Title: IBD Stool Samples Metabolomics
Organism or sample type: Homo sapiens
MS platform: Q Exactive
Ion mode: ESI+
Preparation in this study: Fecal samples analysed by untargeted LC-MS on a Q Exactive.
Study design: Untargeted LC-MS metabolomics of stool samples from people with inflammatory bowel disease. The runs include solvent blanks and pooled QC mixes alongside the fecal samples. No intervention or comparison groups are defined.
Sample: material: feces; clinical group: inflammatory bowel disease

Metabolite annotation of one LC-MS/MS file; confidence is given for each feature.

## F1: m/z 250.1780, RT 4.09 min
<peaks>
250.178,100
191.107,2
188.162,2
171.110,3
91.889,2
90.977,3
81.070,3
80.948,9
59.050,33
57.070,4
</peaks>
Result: Composition C13H25NNaO2+; not identified further. This ion alone may not settle the call.
Peak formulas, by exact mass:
- 250.178: precursor
- 81.070: C6H9+ loss of C7H16NNaO2
- 59.050: C3H7O+ loss of C10H18NNaO
- 57.070: C4H9+ loss of C9H16NNaO2

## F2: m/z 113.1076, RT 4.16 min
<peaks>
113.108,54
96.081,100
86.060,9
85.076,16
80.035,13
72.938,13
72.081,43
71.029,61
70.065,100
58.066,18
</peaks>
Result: Composition C6H13N2+; not identified further.
Peak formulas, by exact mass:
- 113.108: precursor
- 96.081: C6H10N+ loss of NH3
- 85.076: C4H9N2+ loss of C2H4
- 72.081: C4H10N+ loss of C2H3N
- 70.065: C4H8N+ loss of C2H5N
- 58.066: C3H8N+ loss of C3H5N

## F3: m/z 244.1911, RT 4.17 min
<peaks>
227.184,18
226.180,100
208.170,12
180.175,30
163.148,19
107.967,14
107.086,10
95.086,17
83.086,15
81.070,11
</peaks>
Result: Likely formula C13H25NO3 ([M+H]+, ion C13H26NO3+). Likely class: Fatty Acyls.
Peak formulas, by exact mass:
- 226.180: C13H24NO2+ loss of H2O
- 208.170: C13H22NO+ loss of 2 H2O
- 180.175: C12H22N+ loss of CH2O2 + H2O
- 163.148: C12H19+ loss of CH7NO3
- 107.086: C8H11+ loss of C5H15NO3
- 95.086: C7H11+ loss of C6H15NO3
- 83.086: C6H11+ loss of C7H15NO3
- 81.070: C6H9+ loss of C7H17NO3
Possible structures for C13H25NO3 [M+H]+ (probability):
- 13-amino-13-oxotridecanoic acid, NC(=O)CCCCCCCCCCCC(=O)O (in silico): 0.21
- something else: 0.79

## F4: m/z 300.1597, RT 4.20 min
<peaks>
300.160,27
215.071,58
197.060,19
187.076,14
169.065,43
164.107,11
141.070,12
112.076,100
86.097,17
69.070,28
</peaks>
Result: Likely formula C18H21NO3 ([M+H]+, ion C18H22NO3+).
Peak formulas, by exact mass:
- 300.160: precursor
- 215.071: C13H11O3+ loss of C5H11N
- 197.060: C13H9O2+ loss of C5H13NO
- 187.076: C12H11O2+ loss of C6H11NO
- 169.065: C12H9O+ loss of C6H13NO2
- 164.107: C10H14NO+ loss of C8H8O2
- 141.070: C11H9+ loss of C7H13NO3
- 112.076: C6H10NO+ loss of C12H12O2
- 86.097: C5H12N+
- 69.070: C5H9+
Possible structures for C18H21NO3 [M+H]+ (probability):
- O=C(C=CC=CC=Cc1ccc(O)c(O)c1)N1CCCCC1: 0.45
- O=C(CC=CC=Cc1ccc2c(c1)OCO2)N1CCCCC1: 0.09
- something else: 0.46

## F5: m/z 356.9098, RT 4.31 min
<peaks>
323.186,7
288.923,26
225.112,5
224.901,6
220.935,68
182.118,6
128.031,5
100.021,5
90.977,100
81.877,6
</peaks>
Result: No annotation.

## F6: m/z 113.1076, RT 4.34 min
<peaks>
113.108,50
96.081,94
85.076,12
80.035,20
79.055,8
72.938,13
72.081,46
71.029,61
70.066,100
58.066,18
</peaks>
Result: Composition C6H13N2+; not identified further.
Peak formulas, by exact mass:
- 113.108: precursor
- 96.081: C6H10N+ loss of NH3
- 85.076: C4H9N2+ loss of C2H4
- 72.081: C4H10N+ loss of C2H3N
- 70.066: C4H8N+ loss of C2H5N
- 58.066: C3H8N+ loss of C3H5N

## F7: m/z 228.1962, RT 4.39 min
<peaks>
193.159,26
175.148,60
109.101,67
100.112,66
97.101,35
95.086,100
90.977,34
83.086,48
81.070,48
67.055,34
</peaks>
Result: Composition C13H26NO2+; not identified further.
Peak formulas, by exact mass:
- 193.159: C13H21O+ loss of H2O + NH3
- 175.148: C13H19+ loss of 2 H2O + NH3
- 109.101: C8H13+ loss of C5H13NO2
- 100.112: C6H14N+ loss of C7H12O2
- 97.101: C7H13+ loss of C6H13NO2
- 95.086: C7H11+ loss of C6H15NO2
- 83.086: C6H11+ loss of C7H15NO2
- 81.070: C6H9+ loss of C7H17NO2
- 67.055: C5H7+ loss of C8H19NO2

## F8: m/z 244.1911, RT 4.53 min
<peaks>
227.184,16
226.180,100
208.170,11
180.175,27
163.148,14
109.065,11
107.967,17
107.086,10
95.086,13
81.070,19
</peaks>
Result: Likely formula C13H25NO3 ([M+H]+, ion C13H26NO3+). Likely class: Fatty Acyls.
Peak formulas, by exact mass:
- 226.180: C13H24NO2+ loss of H2O
- 208.170: C13H22NO+ loss of 2 H2O
- 180.175: C12H22N+ loss of CH2O2 + H2O
- 163.148: C12H19+ loss of CH7NO3
- 109.065: C7H9O+ loss of C6H17NO2
- 107.086: C8H11+ loss of C5H15NO3
- 95.086: C7H11+ loss of C6H15NO3
- 81.070: C6H9+ loss of C7H17NO3
Possible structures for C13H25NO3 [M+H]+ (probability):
- 13-amino-13-oxotridecanoic acid, NC(=O)CCCCCCCCCCCC(=O)O (in silico): 0.13
- N-Undecanoylglycine, CCCCCCCCCCC(=O)NCC(=O)O: 0.05
- something else: 0.82

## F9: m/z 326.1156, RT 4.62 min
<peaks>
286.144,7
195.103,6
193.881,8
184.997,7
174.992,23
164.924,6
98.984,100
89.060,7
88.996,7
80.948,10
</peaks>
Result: Unknown.

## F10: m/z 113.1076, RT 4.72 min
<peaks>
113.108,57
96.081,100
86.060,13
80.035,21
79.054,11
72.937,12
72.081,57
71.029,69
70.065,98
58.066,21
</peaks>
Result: Composition C6H13N2+; not identified further.
Peak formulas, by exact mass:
- 113.108: precursor
- 96.081: C6H10N+ loss of NH3
- 72.081: C4H10N+ loss of C2H3N
- 70.065: C4H8N+ loss of C2H5N
- 58.066: C3H8N+ loss of C3H5N

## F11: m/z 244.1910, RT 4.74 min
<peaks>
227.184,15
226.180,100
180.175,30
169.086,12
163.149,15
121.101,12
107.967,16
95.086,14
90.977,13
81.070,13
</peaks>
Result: Likely formula C13H25NO3 ([M+H]+, ion C13H26NO3+). Likely class: Fatty Acyls.
Peak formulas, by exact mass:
- 226.180: C13H24NO2+ loss of H2O
- 180.175: C12H22N+ loss of CH2O2 + H2O
- 163.149: C12H19+ loss of CH7NO3
- 121.101: C9H13+ loss of C4H13NO3
- 95.086: C7H11+ loss of C6H15NO3
- 81.070: C6H9+ loss of C7H17NO3
Possible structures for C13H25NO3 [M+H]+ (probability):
- 13-amino-13-oxotridecanoic acid, NC(=O)CCCCCCCCCCCC(=O)O (in silico): 0.13
- N-Undecanoylglycine, CCCCCCCCCCC(=O)NCC(=O)O: 0.05
- something else: 0.82

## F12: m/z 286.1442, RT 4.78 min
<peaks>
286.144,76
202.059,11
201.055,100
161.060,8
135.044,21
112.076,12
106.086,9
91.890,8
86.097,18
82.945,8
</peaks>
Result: Formula C17H19NO3, ion [M+H]+. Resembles Piperine (O=C(C=CC=Cc1ccc2c(c1)OCO2)N1CCCCC1) but not peak for peak; possibly an isomer. Class: Alkaloids and derivatives.
Peak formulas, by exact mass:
- 286.144: precursor
- 201.055: C12H9O3+ loss of C5H11N
- 135.044: C8H7O2+ loss of C9H13NO
- 112.076: C6H10NO+ loss of C11H10O2
- 86.097: C5H12N+
